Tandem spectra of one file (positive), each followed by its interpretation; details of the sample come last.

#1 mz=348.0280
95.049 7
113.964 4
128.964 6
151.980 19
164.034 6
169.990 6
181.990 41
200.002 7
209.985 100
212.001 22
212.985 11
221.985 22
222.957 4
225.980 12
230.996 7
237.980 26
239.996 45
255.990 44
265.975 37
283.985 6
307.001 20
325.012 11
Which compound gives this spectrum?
No confident match or formula. Eluted at 2.1 min.

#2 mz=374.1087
85.029 3 C4H5O2+
95.049 6 C6H7O+
110.060 11 C6H8NO+
122.060 4 C7H8NO+
123.044 5
138.055 7 C7H8NO2+
166.050 98 C8H8NO3+
194.045 100 C9H8NO4+ (loss of C6H12O6)
212.056 8 C9H10NO5+ (loss of C6H10O5)
Identity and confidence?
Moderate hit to DIMBOA + O-Hex, COc1ccc2c(c1)OC(OC1OC(CO)C(O)C(O)C1O)C(=O)N2O; C15H19NO10 as [M+H]+. The formula is firmer than the structure. Eluted at 2.1 min.

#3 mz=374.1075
95.049 4 C6H7O+
110.060 7 C6H8NO+
123.044 7
138.055 4 C7H8NO2+
166.050 95 C8H8NO3+
194.045 100 C9H8NO4+ (loss of C6H12O6)
212.055 11
Best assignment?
C15H19NO10, [M+H]+: DIMBOA + O-Hex or an isomer (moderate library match). C1(O)C(OC2Oc3cc(OC)ccc3N(O)C2=O)OC(CO)C(O)C1O. Eluted at 2.2 min.

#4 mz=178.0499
95.049 8 C6H7O+ (loss of C3HNO2)
122.060 10 C7H8NO+ (loss of C2O2)
135.031 9
150.055 100 C8H8NO2+ (loss of CO)
178.050 33 C9H8NO3+ (precursor)
Best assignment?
Ion formula C9H8NO3+; adduct and structure open. Eluted at 2.1 min.

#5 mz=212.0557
95.049 21 C6H7O+ (loss of C3H3NO4)
110.060 34 C6H8NO+ (loss of C3H2O4)
122.060 12 C7H8NO+ (loss of C2H2O4)
123.044 12 C7H7O2+ (loss of C2H3NO3)
138.055 13 C7H8NO2+ (loss of C2H2O3)
149.047 6
151.027 8
166.050 100 C8H8NO3+ (loss of CH2O2)
194.045 72 C9H8NO4+ (loss of H2O)
Which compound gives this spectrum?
Ion formula C9H10NO5+; adduct and structure open. Eluted at 2.0 min.

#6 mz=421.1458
166.051 5 C8H8NO3+
196.061 13 C9H10NO4+
209.032 14 C9H7NO5+•
224.056 100 C10H10NO5+ (loss of C6H15NO6)
242.066 18 C10H12NO6+ (loss of C6H13NO5)
Best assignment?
C16H25N2O11+; most likely C16H21NO11 as [M+NH4]+. No structure assigned. Eluted at 1.7 min.
Chance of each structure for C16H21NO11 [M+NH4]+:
- COc1ccc2c(c1OC)OC(OC1OC(CO)C(O)C(O)C1O)C(=O)N2O (0.30)
- none of these (0.70)

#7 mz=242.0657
84.960 5
123.044 6 C7H7O2+ (loss of C3H5NO4)
125.059 5 C7H9O2+ (loss of C3H3NO4)
137.047 31 C7H7NO2+•
153.043 7
153.055 19 C8H9O3+ (loss of C2H3NO3)
165.042 17 C8H7NO3+•
166.014 18 C7H4NO4+ (loss of C3H8O2)
166.051 14 C8H8NO3+ (loss of C2H4O3)
179.058 18 C9H9NO3+•
180.030 7 C8H6NO4+ (loss of C2H6O2)
181.037 27 C8H7NO4+•
182.118 6
186.013 5
196.061 100 C9H10NO4+ (loss of CH2O2)
200.129 16
217.031 9
222.024 7
224.022 6
224.056 95 C10H10NO5+ (loss of H2O)
231.029 9
240.018 9
What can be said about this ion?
Ion formula C10H12NO6+; adduct and structure open. Eluted at 2.1 min.

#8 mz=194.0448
95.037 6
95.049 24 C6H7O+ (loss of C3HNO3)
107.037 3
110.060 61 C6H8NO+ (loss of C3O3)
122.060 9 C7H8NO+ (loss of C2O3)
123.044 7 C7H7O2+ (loss of C2HNO2)
135.044 4
138.055 8 C7H8NO2+ (loss of C2O2)
149.047 18 C8H7NO2+•
151.026 9
166.050 100 C8H8NO3+ (loss of CO)
194.045 97 C9H8NO4+ (precursor)
Annotation?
Ion formula C9H8NO4+; adduct and structure open. Eluted at 2.1 min.

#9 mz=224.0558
113.963 10
124.039 30 C6H6NO2+ (loss of C4H4O3)
138.055 29 C7H8NO2+ (loss of C3H2O3)
153.042 32 C7H7NO3+•
155.975 51
156.983 23
163.026 7
165.054 7
166.014 8 C7H4NO4+ (loss of C3H6O)
166.050 47 C8H8NO3+ (loss of C2H2O2)
168.065 7 C8H10NO3+ (loss of C2O2)
170.083 6
177.957 24
181.037 11 C8H7NO4+•
194.008 58
196.061 100 C9H10NO4+ (loss of CO)
200.972 33
209.032 74 C9H7NO5+•
224.056 58 C10H10NO5+ (precursor)
What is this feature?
Tentative composition C10H10NO5+. Eluted at 1.7 min.

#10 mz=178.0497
95.049 9 C6H7O+ (loss of C3HNO2)
122.060 13 C7H8NO+ (loss of C2O2)
135.032 9
150.055 100 C8H8NO2+ (loss of CO)
178.050 36 C9H8NO3+ (precursor)
Identity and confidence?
Ion formula C9H8NO3+; adduct and structure open. Eluted at 2.0 min.

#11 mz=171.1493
83.086 10 C6H11+ (loss of C3H8N2O)
88.952 14
89.071 62 C3H9N2O+ (loss of C6H10)
92.901 2
100.112 15 C6H14N+ (loss of C3H5NO)
108.914 2
137.038 2
142.146 3
171.149 100 C9H19N2O+ (precursor)
What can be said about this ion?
C9H19N2O+; most likely C9H18N2O as [M+H]+. No structure assigned. Eluted at 1.7 min.
Chance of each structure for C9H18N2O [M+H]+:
- 2-amino-N-cyclohexylpropanamide, CC(N)C(=O)NC1CCCCC1 (0.04)
- 2-(methylamino)-N-(1-methylcyclopentyl)acetamide, CNCC(=O)NC1(C)CCCC1 (0.04)
- 1-Cyclohexyl-3-ethylurea, CCNC(=O)NC1CCCCC1 (0.04)
- none of these (0.88)

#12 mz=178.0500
91.054 5 C7H7+ (loss of C2HNO3)
95.049 8 C6H7O+ (loss of C3HNO2)
119.049 10 C8H7O+ (loss of CHNO2)
122.060 9 C7H8NO+ (loss of C2O2)
135.032 10
150.055 100 C8H8NO2+ (loss of CO)
178.050 35 C9H8NO3+ (precursor)
What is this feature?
C9H8NO3+; most likely C9H7NO3 as [M+H]+. No structure assigned. Eluted at 1.8 min.
Chance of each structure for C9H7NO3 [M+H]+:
- 5-Methoxyisatin, COc1ccc2c(c1)C(=O)C(=O)N2 (0.18)
- none of these (0.82)

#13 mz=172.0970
86.060 5 C4H8NO+ (loss of C4H6O2)
87.044 100 C4H7O2+ (loss of C4H7NO)
101.060 5 C5H9O2+ (loss of C3H5NO)
125.961 3
130.966 7
148.977 20
172.097 27 C8H14NO3+ (precursor)
Identity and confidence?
Ion formula C8H14NO3+; adduct and structure open. May be an in-source fragment. Eluted at 2.3 min.

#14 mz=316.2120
81.070 6 C6H9+
102.091 100 C5H12NO+
123.117 22 C9H15+ (loss of C7H15NO5)
128.107 5 C7H14NO+ (loss of C9H16O4)
316.212 51 C16H30NO5+ (precursor)
What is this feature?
C16H30NO5+; most likely C16H29NO5 as [M+H]+. No structure assigned. Class: Fatty Acyls. Eluted at 1.7 min.
Chance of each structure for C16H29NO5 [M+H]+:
- COC(=O)CCC(=O)OCCN1C(C)(C)CC(O)CC1(C)C (0.11)
- CC1(C)CC(OC(=O)CCCC(=O)O)CC(C)(C)N1CCO (in silico) (0.03)
- COC(=O)CCC(=O)OC1CC(C)(C)N(CCO)C(C)(C)C1 (in silico) (0.03)
- none of these (0.83)

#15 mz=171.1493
83.086 11 C6H11+ (loss of C3H8N2O)
88.953 15
89.071 70 C3H9N2O+ (loss of C6H10)
100.112 18 C6H14N+ (loss of C3H5NO)
142.146 5
148.982 2
171.149 100 C9H19N2O+ (precursor)
Annotation?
C9H19N2O+; most likely C9H18N2O as [M+H]+. No structure assigned. Eluted at 1.7 min.
Chance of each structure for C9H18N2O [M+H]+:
- 2-amino-N-cyclohexylpropanamide, CC(N)C(=O)NC1CCCCC1 (0.04)
- 2-(methylamino)-N-(1-methylcyclopentyl)acetamide, CNCC(=O)NC1(C)CCCC1 (0.04)
- 1-Cyclohexyl-3-ethylurea, CCNC(=O)NC1CCCCC1 (0.04)
- none of these (0.88)

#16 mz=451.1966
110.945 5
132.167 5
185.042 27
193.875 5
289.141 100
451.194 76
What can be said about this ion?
Not annotated. Eluted at 2.2 min.

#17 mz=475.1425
185.042 9 C6H10NaO5+
193.047 31 C8H10NaO4+
203.052 1 C6H12NaO6+
207.063 2 C9H12NaO4+
225.074 35 C9H14NaO5+
313.089 5 C12H18NaO8+ (loss of C6H10O5)
355.100 2 C14H20NaO9+ (loss of C4H8O4)
383.396 1
387.127 19
475.142 100 C18H28NaO13+ (precursor)
What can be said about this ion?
C18H28NaO13+; most likely C18H28O13 as [M+Na]+. No structure assigned. Eluted at 2.0 min.

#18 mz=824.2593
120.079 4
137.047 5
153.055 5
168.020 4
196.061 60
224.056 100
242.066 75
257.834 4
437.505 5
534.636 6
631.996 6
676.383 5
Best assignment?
Not annotated. Eluted at 2.0 min.

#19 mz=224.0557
109.052 2
110.036 11 C6H6O2+•
123.044 10 C7H7O2+ (loss of C3H3NO3)
125.047 6
125.060 12 C7H9O2+ (loss of C3HNO3)
135.026 5
136.039 9 C7H6NO2+ (loss of C3H4O3)
137.047 35 C7H7NO2+•
148.039 2
153.042 7
153.055 9 C8H9O3+ (loss of C2HNO2)
155.975 4
164.034 9 C8H6NO3+ (loss of C2H4O2)
165.042 4
166.014 17 C7H4NO4+ (loss of C3H6O)
179.058 44 C9H9NO3+•
180.029 13 C8H6NO4+ (loss of C2H4O)
181.037 15 C8H7NO4+•
196.061 67 C9H10NO4+ (loss of CO)
200.973 4
207.052 3
224.056 100 C10H10NO5+ (precursor)
Which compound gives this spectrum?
Ion formula C10H10NO5+; adduct and structure open. Eluted at 2.1 min.

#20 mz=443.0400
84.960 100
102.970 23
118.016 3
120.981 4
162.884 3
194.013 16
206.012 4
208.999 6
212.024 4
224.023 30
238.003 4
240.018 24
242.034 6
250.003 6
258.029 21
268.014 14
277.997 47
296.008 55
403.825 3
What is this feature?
Not annotated. Eluted at 2.2 min.

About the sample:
Organism or sample type: Zea mays, Bacillus subtilis
Mass spectrometer: Q-Exactive
Preparation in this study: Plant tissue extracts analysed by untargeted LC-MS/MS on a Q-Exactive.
Sample metadata: material: root; time: time point T4
Data set: Corn Time Laps II
